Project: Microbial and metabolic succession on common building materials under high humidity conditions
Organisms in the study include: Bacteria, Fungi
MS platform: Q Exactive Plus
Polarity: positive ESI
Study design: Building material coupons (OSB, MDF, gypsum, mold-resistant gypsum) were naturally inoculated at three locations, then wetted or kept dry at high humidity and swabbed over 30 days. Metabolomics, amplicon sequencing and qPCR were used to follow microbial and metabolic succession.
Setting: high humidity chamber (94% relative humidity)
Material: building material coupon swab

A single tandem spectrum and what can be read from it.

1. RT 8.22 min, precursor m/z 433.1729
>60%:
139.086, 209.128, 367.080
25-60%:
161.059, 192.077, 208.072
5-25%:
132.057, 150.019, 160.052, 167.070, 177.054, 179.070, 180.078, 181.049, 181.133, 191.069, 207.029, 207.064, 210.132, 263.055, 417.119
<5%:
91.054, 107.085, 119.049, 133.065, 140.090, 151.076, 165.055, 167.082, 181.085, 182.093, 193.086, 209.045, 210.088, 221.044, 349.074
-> No confident match or formula.
